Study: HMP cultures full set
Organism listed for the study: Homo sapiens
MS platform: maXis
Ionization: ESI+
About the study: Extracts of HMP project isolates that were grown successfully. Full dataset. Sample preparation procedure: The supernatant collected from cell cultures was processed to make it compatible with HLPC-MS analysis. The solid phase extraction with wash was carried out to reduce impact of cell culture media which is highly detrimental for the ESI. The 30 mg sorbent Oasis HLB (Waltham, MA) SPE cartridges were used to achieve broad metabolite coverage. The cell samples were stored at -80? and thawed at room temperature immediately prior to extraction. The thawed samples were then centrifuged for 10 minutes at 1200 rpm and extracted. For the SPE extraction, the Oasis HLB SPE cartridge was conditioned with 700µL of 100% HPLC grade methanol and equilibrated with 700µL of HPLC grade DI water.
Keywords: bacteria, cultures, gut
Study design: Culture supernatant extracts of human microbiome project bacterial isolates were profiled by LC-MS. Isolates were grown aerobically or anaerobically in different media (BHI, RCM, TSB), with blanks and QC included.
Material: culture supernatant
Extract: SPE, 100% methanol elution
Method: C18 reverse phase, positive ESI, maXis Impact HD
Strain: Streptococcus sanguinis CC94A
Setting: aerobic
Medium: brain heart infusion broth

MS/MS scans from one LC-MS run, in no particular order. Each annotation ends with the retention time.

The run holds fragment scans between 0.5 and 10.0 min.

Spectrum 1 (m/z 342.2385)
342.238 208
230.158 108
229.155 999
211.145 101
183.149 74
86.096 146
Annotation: Putatively diprotin A (C17H31N3O4, [M+H]+): CCC(C)C(N)C(=O)N1CCCC1C(=O)NC(C(=O)O)C(C)CC Stereochemistry is not determined. Retention time: 2.45 min.
Assigned peaks: 86.096 = C5H12N+ | 183.149 = C10H19N2O+ (C7H13NO3 lost) | 211.145 = C11H19N2O2+ (C6H13NO2 lost) | 229.155 = C11H21N2O3+ (C6H11NO lost) | 342.238 = precursor

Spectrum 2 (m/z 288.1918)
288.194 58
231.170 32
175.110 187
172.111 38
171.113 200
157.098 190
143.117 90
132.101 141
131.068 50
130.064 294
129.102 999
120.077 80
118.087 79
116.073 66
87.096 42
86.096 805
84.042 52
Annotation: Ion C13H26N3O4+, likely [M+H]+ of C13H25N3O4; structure open. Retention time: 2.11 min.
Assigned peaks: 86.096 = C5H12N+ | 118.087 = C5H12NO2+ (C8H14N2O2 lost) | 129.102 = C6H13N2O+ (C7H13NO3 lost) | 130.064 = C9H8N+ (C4H18N2O4 lost) | 132.101 = C6H14NO2+ (C7H12N2O2 lost) | 143.117 = C7H15N2O+ (C6H11NO3 lost) | 157.098 = C7H13N2O2+ (C6H13NO2 lost) | 171.113 = C8H15N2O2+ (C5H11NO2 lost) | 288.194 = precursor
Ranked candidates for C13H25N3O4 [M+H]+: Gly-Val-Leu, CC(C)CC(NC(=O)C(NC(=O)CN)C(C)C)C(=O)O, p=0.10 | Gly-Leu-Val, CC(C)CC(NC(=O)CN)C(=O)NC(C(=O)O)C(C)C, p=0.08 | Leu-Gly-Val, CC(C)CC(N)C(=O)NCC(=O)NC(C(=O)O)C(C)C, p=0.07 | Gly-Ile-Val, CCC(C)C(NC(=O)CN)C(=O)NC(C(=O)O)C(C)C, p=0.06 | Gly-Val-Ile, CCC(C)C(NC(=O)C(NC(=O)CN)C(C)C)C(=O)O, p=0.05 | other, p=0.64

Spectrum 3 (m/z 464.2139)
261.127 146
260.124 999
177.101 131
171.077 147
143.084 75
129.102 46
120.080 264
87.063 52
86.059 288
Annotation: Ion C21H30N5O7+, likely [M+H]+ of C21H29N5O7; structure open. Likely class: Carboxylic acids and derivatives. Retention time: 2.17 min.
Assigned peaks: 86.059 = C4H8NO+ | 129.102 = C6H13N2O+ | 171.077 = C7H11N2O3+ | 177.101 = C10H13N2O+ | 260.124 = C10H18N3O5+
Ranked candidates for C21H29N5O7 [M+H]+: CC(NC(=O)CNC(=O)C1CC(O)CN1C(=O)C(Cc1ccccc1)NC(=O)CN)C(=O)O (in silico), p=0.22 | other, p=0.78

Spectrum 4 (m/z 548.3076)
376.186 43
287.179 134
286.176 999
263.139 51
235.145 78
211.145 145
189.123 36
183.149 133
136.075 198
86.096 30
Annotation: Ion C27H42N5O7+, likely [M+H]+ of C27H41N5O7; structure open. Retention time: 2.45 min.
Assigned peaks: 136.075 = C8H10NO+ | 183.149 = C10H19N2O+ | 211.145 = C11H19N2O2+ | 235.145 = C13H19N2O2+ | 263.139 = C14H19N2O3+ | 286.176 = C13H24N3O4+ | 376.186 = C19H26N3O5+ (C8H16N2O2 lost)
Ranked candidates for C27H41N5O7 [M+H]+: CC(C)CC(NC(=O)C1CCCN1C(=O)C(NC(=O)C(N)Cc1ccc(O)cc1)C(C)C)C(=O)NCC(=O)O (in silico), p=0.08 | CCC(C)C(NC(=O)C1CCCN1C(=O)C(NC(=O)C(N)Cc1ccc(O)cc1)C(C)C)C(=O)NCC(=O)O (in silico), p=0.04 | other, p=0.88

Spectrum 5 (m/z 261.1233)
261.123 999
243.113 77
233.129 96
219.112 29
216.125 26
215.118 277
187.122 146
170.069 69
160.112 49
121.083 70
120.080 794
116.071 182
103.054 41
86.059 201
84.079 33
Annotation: The ion is C14H17N2O3+. Retention time: 2.29 min.
Assigned peaks: 86.059 = C4H8NO+ (C10H9NO2 lost) | 103.054 = C8H7+ (C6H10N2O3 lost) | 116.071 = C5H10NO2+ (C9H7NO lost) | 160.112 = C11H14N+ (C3H3NO3 lost) | 187.122 = C12H15N2+ (C2H2O3 lost) | 215.118 = C13H15N2O+ (CH2O2 lost) | 233.129 = C13H17N2O2+ (CO lost) | 243.113 = C14H15N2O2+ (H2O lost) | 261.123 = precursor

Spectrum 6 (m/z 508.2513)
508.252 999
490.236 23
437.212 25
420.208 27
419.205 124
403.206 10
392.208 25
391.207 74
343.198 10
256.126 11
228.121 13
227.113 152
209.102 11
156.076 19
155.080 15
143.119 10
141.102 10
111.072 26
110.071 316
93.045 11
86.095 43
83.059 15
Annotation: Ion C22H34N7O7+, likely [M+H]+ of C22H33N7O7; structure open. Likely class: Polypeptides. Retention time: 2.11 min.
Assigned peaks: 83.059 = C4H7N2+ | 86.095 = C5H12N+ | 110.071 = C5H8N3+ | 155.080 = C7H11N2O2+ | 156.076 = C6H10N3O2+ | 228.121 = C7H14N7O2+ | 391.207 = C18H27N6O4+ (C4H7NO3 lost) | 419.205 = C19H27N6O5+ (C3H7NO2 lost) | 437.212 = C19H29N6O6+ (C3H5NO lost) | 490.236 = C22H32N7O6+ (H2O lost) | 508.252 = precursor
Ranked candidates for C22H33N7O7 [M+H]+: CCC(C)C(NC(=O)CNC(=O)C1CCC(=O)N1)C(=O)NC(Cc1cnc[nH]1)C(=O)NC(C)C(=O)O (in silico), p=0.21 | other, p=0.79

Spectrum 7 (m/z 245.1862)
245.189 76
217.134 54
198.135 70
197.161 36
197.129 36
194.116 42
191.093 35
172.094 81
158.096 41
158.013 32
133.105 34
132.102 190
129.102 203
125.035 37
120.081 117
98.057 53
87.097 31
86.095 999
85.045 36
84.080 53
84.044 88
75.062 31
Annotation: Ion C12H25N2O3+, likely [M+H]+ of C12H24N2O3; structure open. Retention time: 2.28 min.
Assigned peaks: 84.044 = C4H6NO+ (C8H19NO2 lost) | 84.080 = C5H10N+ (C7H15NO3 lost) | 86.095 = C5H12N+ (C7H13NO3 lost) | 129.102 = C6H13N2O+ (C6H12O2 lost) | 132.102 = C6H14NO2+ (C6H11NO lost)

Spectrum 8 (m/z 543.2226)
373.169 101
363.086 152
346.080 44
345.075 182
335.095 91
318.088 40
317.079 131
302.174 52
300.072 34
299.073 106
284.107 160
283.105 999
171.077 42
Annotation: The ion is C28H32N4NaO6+. Retention time: 1.59 min.
Assigned peaks: 299.073 = C12H12N4NaO4+ | 335.095 = C12H16N4NaO6+ | 363.086 = C21H15O6+ (C7H17N4Na lost)

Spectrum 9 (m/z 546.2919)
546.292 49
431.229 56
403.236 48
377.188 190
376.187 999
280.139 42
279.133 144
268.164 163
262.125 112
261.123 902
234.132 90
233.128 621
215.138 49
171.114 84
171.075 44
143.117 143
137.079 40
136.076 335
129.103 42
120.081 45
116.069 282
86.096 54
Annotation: Ion C27H40N5O7+, likely [M+H]+ of C27H39N5O7; structure open. Retention time: 2.42 min.
Assigned peaks: 86.096 = C5H12N+ | 129.103 = C6H13N2O+ | 136.076 = C8H10NO+ | 143.117 = C7H15N2O+ | 171.114 = C8H15N2O2+ | 215.138 = C10H19N2O3+ | 233.128 = C13H17N2O2+ | 261.123 = C14H17N2O3+ | 268.164 = C13H22N3O3+ | 279.133 = C14H19N2O4+ | 431.229 = C22H31N4O5+ (C5H9NO2 lost) | 546.292 = precursor
Ranked candidates for C27H39N5O7 [M+H]+: CC(N)C(=O)NC(C(=O)N1CCCC1C(=O)NC(Cc1ccc(O)cc1)C(=O)N1CCCC1C(=O)O)C(C)C, p=0.09 | CCC(C)C(NC(=O)CN)C(=O)N1CCCC1C(=O)NC(Cc1ccc(O)cc1)C(=O)N1CCCC1C(=O)O (in silico), p=0.03 | other, p=0.88

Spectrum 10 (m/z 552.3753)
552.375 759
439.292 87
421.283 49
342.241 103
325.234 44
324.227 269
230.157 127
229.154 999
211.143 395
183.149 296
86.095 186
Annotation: Ion C28H50N5O6+, likely [M+H]+ of C28H49N5O6; structure open. Likely class: Carboxylic acids and derivatives. Retention time: 2.79 min.
Assigned peaks: 86.095 = C5H12N+ | 183.149 = C10H19N2O+ | 211.143 = C11H19N2O2+ | 229.154 = C11H21N2O3+ | 324.227 = C17H30N3O3+ | 325.234 = C14H33N2O6+ | 342.241 = C22H32NO2+ | 552.375 = precursor
Ranked candidates for C28H49N5O6 [M+H]+: CC(C)CC(N)C(=O)N1CCCC1C(=O)NC(CC(C)C)C(=O)N1CCCC1C(=O)NC(CC(C)C)C(=O)O, p=0.33 | CCC(C)C(N)C(=O)N1CCCC1C(=O)NC(C(=O)N1CCCC1C(=O)NC(C(=O)O)C(C)CC)C(C)CC (in silico), p=0.10 | other, p=0.57

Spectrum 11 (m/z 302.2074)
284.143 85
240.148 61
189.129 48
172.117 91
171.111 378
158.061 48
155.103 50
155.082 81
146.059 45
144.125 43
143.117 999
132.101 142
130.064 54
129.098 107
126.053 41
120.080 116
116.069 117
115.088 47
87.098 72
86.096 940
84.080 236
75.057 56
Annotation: Ion C14H28N3O4+, likely [M+H]+ of C14H27N3O4; structure open. Retention time: 2.45 min.
Assigned peaks: 84.080 = C5H10N+ | 86.096 = C5H12N+ | 116.069 = C5H10NO2+ (C9H18N2O2 lost) | 130.064 = C9H8N+ (C5H20N2O4 lost) | 132.101 = C6H14NO2+ (C8H14N2O2 lost) | 143.117 = C7H15N2O+ (C7H13NO3 lost) | 146.059 = C9H8NO+ (C5H20N2O3 lost) | 155.082 = C7H11N2O2+ (C7H17NO2 lost) | 171.111 = C8H15N2O2+ (C6H13NO2 lost) | 189.129 = C13H17O+ (CH11N3O3 lost)
Ranked candidates for C14H27N3O4 [M+H]+: Gly-Ile-Ile, CCC(C)C(NC(=O)C(NC(=O)CN)C(C)CC)C(=O)O, p=0.17 | Gly-Leu-Ile, CCC(C)C(NC(=O)C(CC(C)C)NC(=O)CN)C(=O)O, p=0.05 | Gly-Ile-Leu, CCC(C)C(NC(=O)CN)C(=O)NC(CC(C)C)C(=O)O, p=0.04 | other, p=0.74

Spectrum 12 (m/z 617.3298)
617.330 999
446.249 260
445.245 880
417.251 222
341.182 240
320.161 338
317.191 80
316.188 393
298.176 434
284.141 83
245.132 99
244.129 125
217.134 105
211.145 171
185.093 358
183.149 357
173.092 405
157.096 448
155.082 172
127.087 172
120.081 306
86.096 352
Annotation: Ion C30H45N6O8+, likely [M+H]+ of C30H44N6O8; structure open. Retention time: 2.57 min.
Assigned peaks: 86.096 = C5H12N+ | 127.087 = C6H11N2O+ | 155.082 = C7H11N2O2+ | 157.096 = C7H13N2O2+ | 173.092 = C7H13N2O3+ | 183.149 = C10H19N2O+ | 185.093 = C8H13N2O3+ | 211.145 = C11H19N2O2+ | 217.134 = C13H17N2O+ | 244.129 = C10H18N3O4+ | 245.132 = C19H17+ | 298.176 = C14H24N3O4+ | 320.161 = C16H22N3O4+ | 341.182 = C15H25N4O5+ | 617.330 = precursor
Ranked candidates for C30H44N6O8 [M+H]+: CC(C)CC(NC(=O)C1CCCN1C(=O)C(N)CO)C(=O)NC(Cc1ccccc1)C(=O)N1CCCC1C(=O)NCC(=O)O (in silico), p=0.10 | CCC(C)C(NC(=O)C1CCCN1C(=O)C(N)CO)C(=O)NC(Cc1ccccc1)C(=O)N1CCCC1C(=O)NCC(=O)O (in silico), p=0.03 | other, p=0.87

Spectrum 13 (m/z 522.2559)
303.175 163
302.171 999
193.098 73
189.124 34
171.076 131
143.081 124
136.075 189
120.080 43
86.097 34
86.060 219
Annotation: Ion C24H36N5O8+, likely [M+H]+ of C24H35N5O8; structure open. Retention time: 2.42 min.
Assigned peaks: 86.060 = C4H8NO+ | 136.075 = C8H10NO+ | 143.081 = C6H11N2O2+ | 171.076 = C7H11N2O3+ | 193.098 = C10H13N2O2+ | 302.171 = C13H24N3O5+

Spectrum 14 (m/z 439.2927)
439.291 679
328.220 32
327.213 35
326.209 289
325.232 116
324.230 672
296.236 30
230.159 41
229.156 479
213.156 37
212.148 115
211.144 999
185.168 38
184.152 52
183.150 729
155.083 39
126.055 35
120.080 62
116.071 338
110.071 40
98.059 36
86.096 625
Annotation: Ion C22H39N4O5+, likely [M+H]+ of C22H38N4O5; structure open. Likely class: Polypeptides. Retention time: 2.62 min.
Assigned peaks: 86.096 = C5H12N+ | 116.071 = C5H10NO2+ | 183.150 = C10H19N2O+ | 211.144 = C11H19N2O2+ | 229.156 = C11H21N2O3+ | 439.291 = precursor
Ranked candidates for C22H38N4O5 [M+H]+: CC(C)CC(N)C(=O)N1CCCC1C(=O)NC(CC(C)C)C(=O)N1CCCC1C(=O)O (in silico), p=0.07 | CCC(C)C(N)C(=O)N1CCCC1C(=O)NC(CC(C)C)C(=O)N1CCCC1C(=O)O (in silico), p=0.04 | CCC(C)C(NC(=O)C1CCCN1C(=O)C(N)CC(C)C)C(=O)N1CCCC1C(=O)O (in silico), p=0.03 | other, p=0.86

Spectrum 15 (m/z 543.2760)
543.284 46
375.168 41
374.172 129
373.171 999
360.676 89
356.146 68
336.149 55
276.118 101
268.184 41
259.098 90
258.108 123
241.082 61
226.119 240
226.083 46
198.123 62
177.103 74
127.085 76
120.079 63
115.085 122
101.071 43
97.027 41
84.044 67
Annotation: Ion C23H39N6O9+, likely [M+H]+ of C23H38N6O9; structure open. Retention time: 2.02 min.
Assigned peaks: 84.044 = C4H6NO+ | 101.071 = C4H9N2O+ | 177.103 = C10H13N2O+ | 198.123 = C9H16N3O2+ | 226.083 = C9H12N3O4+ | 226.119 = C10H16N3O3+ | 258.108 = C10H16N3O5+ | 276.118 = C10H18N3O6+ | 336.149 = C11H22N5O7+ | 356.146 = C15H22N3O7+ (C8H17N3O2 lost) | 373.171 = C15H25N4O7+ (C8H14N2O2 lost)
Ranked candidates for C23H38N6O9 [M+H]+: CCC(C)C(NC(=O)CN)C(=O)N1CCCC1C(=O)NC(CCC(N)=O)C(=O)NC(CCC(=O)O)C(=O)O (in silico), p=0.12 | CC(C)CC(NC(=O)CN)C(=O)N1CCCC1C(=O)NC(CCC(N)=O)C(=O)NC(CCC(=O)O)C(=O)O (in silico), p=0.09 | other, p=0.79

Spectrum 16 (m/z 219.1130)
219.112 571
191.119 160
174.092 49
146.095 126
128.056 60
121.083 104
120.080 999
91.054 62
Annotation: The ion is C12H15N2O2+. Retention time: 2.29 min.
Assigned peaks: 91.054 = C7H7+ (C5H8N2O2 lost) | 146.095 = C10H12N+ (C2H3NO2 lost) | 174.092 = C11H12NO+ (CH3NO lost) | 191.119 = C11H15N2O+ (CO lost) | 219.112 = precursor
Ranked candidates for C12H14N2O2 [M+H]+: Cyclo(L-Phe-Ala), CC1NC(=O)C(Cc2ccccc2)NC1=O, p=0.46 | other, p=0.54

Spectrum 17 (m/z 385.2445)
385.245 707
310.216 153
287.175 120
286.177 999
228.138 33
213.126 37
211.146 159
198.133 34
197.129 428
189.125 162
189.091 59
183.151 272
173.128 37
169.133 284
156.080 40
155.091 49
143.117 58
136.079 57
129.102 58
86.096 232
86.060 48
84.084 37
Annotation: Ion C18H33N4O5+, likely [M+H]+ of C18H32N4O5; structure open. Retention time: 2.12 min.
Assigned peaks: 86.060 = C4H8NO+ | 86.096 = C5H12N+ | 129.102 = C6H13N2O+ | 143.117 = C7H15N2O+ | 169.133 = C9H17N2O+ | 189.091 = C12H13O2+ (C6H20N4O3 lost) | 189.125 = C11H15N3+• | 197.129 = C10H17N2O2+ (C8H16N2O3 lost) | 287.175 = C17H23N2O2+ (CH10N2O3 lost) | 385.245 = precursor
Ranked candidates for C18H32N4O5 [M+H]+: CC(C)CC(NC(=O)C1CCCN1C(=O)C(N)C(C)C)C(=O)NCC(=O)O (in silico), p=0.15 | CCC(C)C(NC(=O)C1CCCN1C(=O)C(N)C(C)C)C(=O)NCC(=O)O (in silico), p=0.04 | other, p=0.81
